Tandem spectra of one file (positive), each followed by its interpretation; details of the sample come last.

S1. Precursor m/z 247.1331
247.133=100 C15H19O3+ precursor
229.122=41 C15H17O2+ (H2O lost)
187.112=31 C13H15O+ (C2H4O2 lost)
179.107=31 C11H15O2+ (C4H4O lost)
124.087=26
201.127=24 C14H17O+ (CH2O2 lost)
81.071=22 C6H9+
133.102=22 C10H13+
119.086=21 C9H11+
93.070=19 C7H9+
147.081=18 C10H11O+
151.112=18 C10H15O+ (C5H4O2 lost)
159.117=18 C12H15+ (C3H4O3 lost)
105.070=18 C8H9+
Identity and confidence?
Ion formula C15H19O3+; adduct and structure open. (p = 1.00). tR 5.7 min.

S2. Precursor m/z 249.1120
249.112=100 C14H17O4+ precursor
165.055=56 C9H9O3+ (C5H8O lost)
193.050=34 C10H9O4+ (C4H8 lost)
221.117=33 C13H17O3+ (CO lost)
203.107=28 C13H15O2+ (CH2O2 lost)
161.096=28 C11H13O+ (C3H4O3 lost)
231.101=27 C14H15O3+ (H2O lost)
95.050=26 C6H7O+
231.137=24
119.086=23 C9H11+
189.091=22 C12H13O2+ (C2H4O2 lost)
133.101=20 C10H13+
109.065=20 C7H9O+
137.060=17 C8H9O2+
What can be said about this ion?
Ion formula C14H17O4+; adduct and structure open. (p = 0.99). tR 5.9 min.

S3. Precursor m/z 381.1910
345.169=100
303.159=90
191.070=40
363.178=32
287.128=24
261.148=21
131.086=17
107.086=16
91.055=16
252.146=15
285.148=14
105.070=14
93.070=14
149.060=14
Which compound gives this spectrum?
Unassigned. tR 5.9 min.

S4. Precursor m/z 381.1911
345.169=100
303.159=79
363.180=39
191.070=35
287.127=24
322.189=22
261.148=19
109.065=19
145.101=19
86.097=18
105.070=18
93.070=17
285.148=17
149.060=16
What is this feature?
No confident match or formula. tR 6.0 min.

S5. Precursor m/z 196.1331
178.123=100 C11H16NO+ (H2O lost)
196.133=71 C11H18NO2+ precursor
150.091=11 C9H12NO+ (C2H6O lost)
139.112=6 C9H15O+ (C2H3NO lost)
95.086=4
105.070=4
111.117=3
150.127=3
107.086=3
122.097=3
133.065=2
152.107=2
93.070=2
164.071=2
Which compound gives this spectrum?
Ion formula C11H18NO2+; adduct and structure open. (p = 1.00). tR 6.1 min.

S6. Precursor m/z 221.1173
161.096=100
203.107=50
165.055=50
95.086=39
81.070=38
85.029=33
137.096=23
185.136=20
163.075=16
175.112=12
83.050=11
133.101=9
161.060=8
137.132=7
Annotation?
Unknown. tR 6.5 min.

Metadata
Source given for the study: environmental samples
Instrument: Q Exactive
Run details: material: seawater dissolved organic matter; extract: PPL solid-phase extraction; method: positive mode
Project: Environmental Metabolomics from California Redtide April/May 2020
Tags: DOM, Environmental Metabolomics, Red Tide, Bloom
